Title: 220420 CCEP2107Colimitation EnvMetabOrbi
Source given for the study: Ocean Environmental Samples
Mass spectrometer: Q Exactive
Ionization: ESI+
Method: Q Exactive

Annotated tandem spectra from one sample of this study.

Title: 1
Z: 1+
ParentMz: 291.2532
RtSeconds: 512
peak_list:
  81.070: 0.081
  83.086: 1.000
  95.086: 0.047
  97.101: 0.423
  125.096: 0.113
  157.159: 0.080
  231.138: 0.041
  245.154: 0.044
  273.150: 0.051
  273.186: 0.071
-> C16H35O4+; most likely C16H34O4 as [M+H]+. No structure assigned.
Assigned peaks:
- 81.070: C6H9+
- 83.086: C6H11+
- 95.086: C7H11+
- 97.101: C7H13+
- 125.096: C8H13O+
- 157.159: C10H21O+

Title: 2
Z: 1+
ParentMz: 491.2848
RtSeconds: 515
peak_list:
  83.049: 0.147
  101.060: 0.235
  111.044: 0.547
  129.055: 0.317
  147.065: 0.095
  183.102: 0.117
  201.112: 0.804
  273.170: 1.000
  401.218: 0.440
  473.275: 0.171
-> Ion formula C24H43O10+; adduct and structure open. Likely class: Carboxylic acids and derivatives.
Assigned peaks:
- 83.049: C5H7O+
- 101.060: C5H9O2+
- 111.044: C6H7O2+
- 129.055: C6H9O3+
- 147.065: C6H11O4+
- 183.102: C10H15O3+
- 201.112: C10H17O4+
- 273.170: C14H25O5+
- 401.218: C20H33O8+
- 473.275: C24H41O9+

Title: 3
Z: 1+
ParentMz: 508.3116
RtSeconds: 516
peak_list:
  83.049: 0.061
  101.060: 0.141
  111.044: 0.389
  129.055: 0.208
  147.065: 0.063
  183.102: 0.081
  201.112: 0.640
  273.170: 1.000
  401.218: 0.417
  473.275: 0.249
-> C24H46NO10+; most likely C24H42O10 as [M+NH4]+. No structure assigned.
Ranked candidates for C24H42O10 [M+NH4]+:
- O=C(CCCCC(=O)OCCCCOC(=O)CCCCC(=O)OCCCCO)OCCCCO, p=0.40
- something else, p=0.60
Assigned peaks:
- 83.049: C5H7O+
- 101.060: C5H9O2+
- 111.044: C6H7O2+
- 129.055: C6H9O3+
- 147.065: C6H11O4+
- 183.102: C10H15O3+
- 201.112: C10H17O4+
- 273.170: C14H25O5+
- 473.275: C24H41O9+

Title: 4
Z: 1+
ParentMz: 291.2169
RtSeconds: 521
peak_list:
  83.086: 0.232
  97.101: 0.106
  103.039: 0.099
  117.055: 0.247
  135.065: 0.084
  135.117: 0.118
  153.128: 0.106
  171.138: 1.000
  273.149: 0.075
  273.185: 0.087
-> C15H31O5+; most likely C15H30O5 as [M+H]+. No structure assigned.
Assigned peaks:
- 83.086: C6H11+
- 97.101: C7H13+
- 103.039: C4H7O3+
- 117.055: C5H9O3+
- 135.065: C5H11O4+
- 135.117: C10H15+
- 153.128: C10H17O+
- 171.138: C10H19O2+

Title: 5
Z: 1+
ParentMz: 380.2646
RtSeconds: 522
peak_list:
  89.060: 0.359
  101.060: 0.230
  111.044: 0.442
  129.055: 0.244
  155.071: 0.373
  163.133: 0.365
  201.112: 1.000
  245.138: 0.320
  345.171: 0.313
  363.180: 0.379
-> C18H38NO7+; most likely C18H34O7 as [M+NH4]+. No structure assigned.
Assigned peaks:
- 89.060: C4H9O2+
- 101.060: C5H9O2+
- 111.044: C6H7O2+
- 129.055: C6H9O3+
- 155.071: C8H11O3+
- 163.133: C8H19O3+
- 201.112: C10H17O4+

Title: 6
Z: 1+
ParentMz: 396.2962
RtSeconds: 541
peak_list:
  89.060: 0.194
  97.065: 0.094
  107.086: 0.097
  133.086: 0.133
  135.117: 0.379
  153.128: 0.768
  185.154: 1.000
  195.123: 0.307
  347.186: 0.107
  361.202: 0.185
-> C19H42NO7+; most likely C19H38O7 as [M+NH4]+. No structure assigned.
Assigned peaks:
- 89.060: C4H9O2+
- 97.065: C6H9O+
- 107.086: C8H11+
- 133.086: C6H13O3+
- 135.117: C10H15+
- 153.128: C10H17O+
- 185.154: C11H21O2+
- 195.123: C8H19O5+

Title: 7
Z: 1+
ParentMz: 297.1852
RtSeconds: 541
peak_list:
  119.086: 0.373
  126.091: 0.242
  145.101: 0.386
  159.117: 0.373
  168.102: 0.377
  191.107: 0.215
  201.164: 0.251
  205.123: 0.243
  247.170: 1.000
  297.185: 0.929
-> Ion formula C20H25O2+; adduct and structure open.
Assigned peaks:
- 119.086: C9H11+
- 145.101: C11H13+
- 159.117: C12H15+
- 191.107: C12H15O2+
- 201.164: C15H21+
- 205.123: C13H17O2+
- 247.170: C16H23O2+
- 297.185: precursor

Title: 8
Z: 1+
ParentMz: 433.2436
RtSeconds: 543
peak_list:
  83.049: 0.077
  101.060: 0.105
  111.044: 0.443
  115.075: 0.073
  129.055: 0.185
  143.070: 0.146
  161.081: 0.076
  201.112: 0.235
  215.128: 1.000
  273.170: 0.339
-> C21H37O9+; most likely C21H36O9 as [M+H]+. No structure assigned.
Assigned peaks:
- 83.049: C5H7O+
- 101.060: C5H9O2+
- 111.044: C6H7O2+
- 115.075: C6H11O2+
- 129.055: C6H9O3+
- 143.070: C7H11O3+
- 161.081: C7H13O4+
- 201.112: C10H17O4+
- 215.128: C11H19O4+
- 273.170: C14H25O5+
